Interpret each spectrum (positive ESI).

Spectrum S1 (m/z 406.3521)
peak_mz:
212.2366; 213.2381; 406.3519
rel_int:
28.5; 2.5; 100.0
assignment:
C14H30N+; -; C22H48NO5+ precursor
Likely formula C22H47NO5 ([M+H]+, ion C22H48NO5+). Likely class: Organonitrogen compounds. tR 4.9 min.
Possible structures for C22H47NO5 [M+H]+ (probability): 0.23 CCCCCCCCCCCCNCCOCCOCCOCCOCCO (in silico); 0.77 none of these

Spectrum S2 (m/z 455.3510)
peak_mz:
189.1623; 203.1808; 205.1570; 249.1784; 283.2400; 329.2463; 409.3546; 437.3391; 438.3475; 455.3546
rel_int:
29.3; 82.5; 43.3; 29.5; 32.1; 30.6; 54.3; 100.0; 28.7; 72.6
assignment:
C14H21+; C15H23+; C14H21O+; -; C21H31+; C22H33O2+; -; C30H45O2+ loss of H2O; -; C30H47O3+ precursor
Ion formula C30H47O3+; adduct and structure open. tR 7.5 min.

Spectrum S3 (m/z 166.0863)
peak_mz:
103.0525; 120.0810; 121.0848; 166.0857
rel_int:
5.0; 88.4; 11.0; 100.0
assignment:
C8H7+ loss of CH5NO2; C8H10N+ phenylalanine immonium; -; C9H12NO2+ precursor
C9H11NO2, seen as [M+H]+; assigned to Phenylalanine, NC(Cc1ccccc1)C(=O)O. Likely class: Carboxylic acids and derivatives. tR 0.8 min.
Possible structures for C9H11NO2 [M+H]+ (probability): 0.92 Phenylalanine, NC(Cc1ccccc1)C(=O)O; 0.08 none of these

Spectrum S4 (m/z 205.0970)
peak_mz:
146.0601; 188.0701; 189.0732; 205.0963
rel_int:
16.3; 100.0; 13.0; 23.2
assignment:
C9H8NO+ loss of C2H5NO; C11H10NO2+ loss of NH3; -; C11H13N2O2+ precursor
Ion formula C11H13N2O2+; adduct and structure open. Likely class: Indoles and derivatives. tR 1.3 min.

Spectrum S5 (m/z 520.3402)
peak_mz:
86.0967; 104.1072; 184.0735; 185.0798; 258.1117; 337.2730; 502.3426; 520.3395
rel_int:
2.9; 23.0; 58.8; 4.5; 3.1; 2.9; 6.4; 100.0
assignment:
C5H12N+; C5H14NO+; -; -; -; C21H37O3+; -; C26H51NO7P+ precursor
LPC 18:2, C26H50NO7P, [M+H]+; lysophosphatidylcholine by its class-specific fragments. tR 5.7 min.

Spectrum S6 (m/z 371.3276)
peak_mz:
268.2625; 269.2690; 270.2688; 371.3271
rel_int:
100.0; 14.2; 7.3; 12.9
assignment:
C17H34NO+; -; -; C21H43N2O3+ precursor
Ion formula C21H43N2O3+; adduct and structure open. tR 5.2 min.

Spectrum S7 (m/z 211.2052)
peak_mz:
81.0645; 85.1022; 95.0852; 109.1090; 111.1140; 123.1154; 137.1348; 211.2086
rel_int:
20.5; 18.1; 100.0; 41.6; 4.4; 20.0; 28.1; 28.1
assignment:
-; C6H13+; C7H11+; -; -; C9H15+ loss of C5H12O; -; -
Ion formula C14H27O+; adduct and structure open. tR 7.0 min.

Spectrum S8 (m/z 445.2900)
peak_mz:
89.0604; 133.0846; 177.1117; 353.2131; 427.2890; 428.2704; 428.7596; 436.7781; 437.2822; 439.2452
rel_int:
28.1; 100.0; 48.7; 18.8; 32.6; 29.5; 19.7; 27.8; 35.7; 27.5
No annotation. tR 3.3 min.

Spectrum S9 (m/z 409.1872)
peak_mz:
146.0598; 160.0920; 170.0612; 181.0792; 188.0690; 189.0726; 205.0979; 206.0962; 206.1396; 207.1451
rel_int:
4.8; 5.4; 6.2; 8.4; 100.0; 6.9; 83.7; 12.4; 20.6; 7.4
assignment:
C9H8NO+; -; C11H8NO+; -; -; -; C11H13N2O2+; C15H12N+; -; -
Ion formula C22H25N4O4+; adduct and structure open. Likely class: Indoles and derivatives. tR 1.4 min.

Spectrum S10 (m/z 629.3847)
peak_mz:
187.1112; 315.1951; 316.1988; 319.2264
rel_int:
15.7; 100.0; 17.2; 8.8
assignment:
C13H15O+; C20H27O3+; -; C20H31O3+
Ion formula C40H53O6+; adduct and structure open. Likely class: Prenol lipids. tR 5.7 min.

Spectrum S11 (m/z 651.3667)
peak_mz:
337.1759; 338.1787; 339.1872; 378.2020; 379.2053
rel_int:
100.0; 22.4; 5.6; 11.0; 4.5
Ion formula C40H52NaO6+; adduct and structure open. Likely class: Prenol lipids. tR 5.7 min.

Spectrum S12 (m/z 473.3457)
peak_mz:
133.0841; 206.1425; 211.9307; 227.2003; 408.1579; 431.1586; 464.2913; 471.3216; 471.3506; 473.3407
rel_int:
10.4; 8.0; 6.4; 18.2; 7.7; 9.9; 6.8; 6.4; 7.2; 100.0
Unknown. tR 6.3 min.

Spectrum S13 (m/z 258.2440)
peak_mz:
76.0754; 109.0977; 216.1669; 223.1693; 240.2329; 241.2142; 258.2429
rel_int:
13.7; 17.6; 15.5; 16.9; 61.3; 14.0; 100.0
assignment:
C3H10NO+; -; -; -; C15H30NO+ loss of H2O; C15H29O2+ loss of NH3; C15H32NO2+ precursor
Likely formula C15H31NO2 ([M+H]+, ion C15H32NO2+). tR 5.5 min.
Possible structures for C15H31NO2 [M+H]+ (probability): 0.30 N-(3-hydroxypropyl)dodecanamide, CCCCCCCCCCCC(=O)NCCCO; 0.06 Lauric isopropanolamide, CCCCCCCCCCCC(=O)NCC(C)O; 0.64 none of these

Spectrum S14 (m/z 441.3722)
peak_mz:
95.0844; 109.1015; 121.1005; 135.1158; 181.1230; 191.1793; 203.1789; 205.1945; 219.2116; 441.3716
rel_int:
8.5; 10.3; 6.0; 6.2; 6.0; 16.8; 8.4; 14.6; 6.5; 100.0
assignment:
C7H11+; C8H13+; C9H13+; C10H15+; C11H17O2+; C14H23+; C15H23+; C15H25+; C16H27+; C30H49O2+ precursor
Ion formula C30H49O2+; adduct and structure open. tR 7.6 min.

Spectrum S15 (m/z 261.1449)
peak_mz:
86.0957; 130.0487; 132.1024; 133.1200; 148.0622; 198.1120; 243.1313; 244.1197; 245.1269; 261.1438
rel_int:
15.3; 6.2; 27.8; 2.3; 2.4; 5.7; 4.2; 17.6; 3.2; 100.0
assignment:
C5H12N+; C5H8NO3+; C6H14NO2+; -; -; C10H16NO3+ loss of CH5NO2; C11H19N2O4+ loss of H2O; C11H18NO5+ loss of NH3; -; C11H21N2O5+ precursor
Tentative: gamma-Glutamylleucine (C11H20N2O5, [M+H]+), CC(C)CC(N=C(O)CCC(N)C(=O)O)C(=O)O, or a close isomer. Compound class: Carboxylic acids and derivatives. tR 1.6 min.

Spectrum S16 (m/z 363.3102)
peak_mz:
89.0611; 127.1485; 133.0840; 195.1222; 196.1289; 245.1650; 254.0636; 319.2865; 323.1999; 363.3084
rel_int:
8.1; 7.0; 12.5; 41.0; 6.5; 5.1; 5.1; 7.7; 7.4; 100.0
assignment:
-; C9H19+; -; C8H19O5+; -; -; -; C18H39O4+ loss of C2H4O; -; C20H43O5+ precursor
Ion formula C20H43O5+; adduct and structure open. Likely class: Organooxygen compounds. May be an in-source fragment. tR 6.7 min.

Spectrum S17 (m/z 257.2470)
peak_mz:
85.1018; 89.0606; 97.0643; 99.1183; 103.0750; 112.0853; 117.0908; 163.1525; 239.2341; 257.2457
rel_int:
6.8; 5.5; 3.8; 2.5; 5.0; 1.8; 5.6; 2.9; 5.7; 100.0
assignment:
C6H13+; -; C6H9O+; C7H15+; C5H11O2+; -; C6H13O2+; -; C16H31O+ loss of H2O; C16H33O2+ precursor
Ion formula C16H33O2+; adduct and structure open. Likely class: Fatty Acyls. tR 7.6 min.
Possible structures for C16H32O2 [M+H]+ (probability): 0.25 Methyl pentadecanoate, CCCCCCCCCCCCCCC(=O)OC; 0.04 Palmitic acid, CCCCCCCCCCCCCCCC(=O)O; 0.04 9,13-dimethyltetradecanoic acid, CC(C)CCCC(C)CCCCCCCC(=O)O; 0.04 Ethyl myristate, CCCCCCCCCCCCCC(=O)OCC; 0.63 none of these

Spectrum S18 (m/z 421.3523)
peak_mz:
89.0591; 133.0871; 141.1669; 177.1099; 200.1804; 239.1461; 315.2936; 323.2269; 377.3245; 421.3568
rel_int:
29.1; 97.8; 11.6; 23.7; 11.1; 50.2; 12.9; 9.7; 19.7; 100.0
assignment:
-; -; -; -; -; C10H23O6+; -; -; C21H45O5+ loss of C2H4O; C23H49O6+ precursor
Likely formula C23H48O6 ([M+H]+, ion C23H49O6+). Likely class: Organooxygen compounds. tR 7.1 min.
Possible structures for C23H48O6 [M+H]+ (probability): 0.38 2-[2-[2-[2-(2-tridecoxyethoxy)ethoxy]ethoxy]ethoxy]ethanol, CCCCCCCCCCCCCOCCOCCOCCOCCOCCO; 0.04 CCCCCCCOCCOCCOCCOCCOCCOCCCCCC; 0.04 CCCCCCCCOCCOCCOCCOCCOCCOCCCCC; 0.54 none of these

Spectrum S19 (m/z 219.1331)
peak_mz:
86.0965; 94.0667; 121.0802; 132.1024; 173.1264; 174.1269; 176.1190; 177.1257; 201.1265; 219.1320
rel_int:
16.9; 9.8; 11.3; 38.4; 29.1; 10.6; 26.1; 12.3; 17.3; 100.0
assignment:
C5H12N+; C6H8N+; -; C6H14NO2+ loss of C3H5NO2; C8H17N2O2+ loss of CH2O2; -; -; -; -; C9H19N2O4+ precursor
Likely formula C9H18N2O4 ([M+H]+, ion C9H19N2O4+). Likely class: Carboxylic acids and derivatives. tR 0.8 min.
Possible structures for C9H18N2O4 [M+H]+ (probability): 0.36 Serylleucine, CC(C)CC(NC(=O)C(N)CO)C(=O)O; 0.07 CC(C)CC(NC(=O)C(O)CN)C(=O)O; 0.57 none of these

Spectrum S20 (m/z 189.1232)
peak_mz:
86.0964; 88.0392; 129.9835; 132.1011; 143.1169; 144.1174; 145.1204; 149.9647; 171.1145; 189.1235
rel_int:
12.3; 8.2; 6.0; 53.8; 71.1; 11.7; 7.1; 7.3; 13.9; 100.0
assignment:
C5H12N+; C3H6NO2+; -; C6H14NO2+ loss of C2H3NO; C7H15N2O+ loss of CH2O2; -; -; -; C8H15N2O2+ loss of H2O; C8H17N2O3+ precursor
Likely formula C8H16N2O3 ([M+H]+, ion C8H17N2O3+). Likely class: Carboxylic acids and derivatives. tR 0.8 min.
Possible structures for C8H16N2O3 [M+H]+ (probability): 0.17 Gly-Ile, CCC(C)C(NC(=O)CN)C(=O)O; 0.83 none of these

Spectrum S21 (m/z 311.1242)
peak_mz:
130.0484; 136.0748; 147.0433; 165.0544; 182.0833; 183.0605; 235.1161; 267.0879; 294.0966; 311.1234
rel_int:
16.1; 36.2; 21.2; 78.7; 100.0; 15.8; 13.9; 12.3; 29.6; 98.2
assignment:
C5H8NO3+; C8H10NO+; C9H7O2+; C9H9O3+; -; -; -; -; C14H16NO6+ loss of NH3; C14H19N2O6+ precursor
Tentative: Glutamyltyrosine (C14H18N2O6, [M+H]+), O=C(CCC(N)C(=O)O)NC(Cc1ccc(O)cc1)C(=O)O, or a close isomer. Compound class: Organic acids and derivatives > Carboxylic acids and derivatives. tR 0.9 min.

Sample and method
Sample origin: Homo sapiens
MS platform: maXis
Preparation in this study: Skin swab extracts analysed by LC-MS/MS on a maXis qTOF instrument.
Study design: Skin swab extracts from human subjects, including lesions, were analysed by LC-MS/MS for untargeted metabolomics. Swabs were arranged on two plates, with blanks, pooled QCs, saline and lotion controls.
Material: skin swab extract
Project: skin swabs
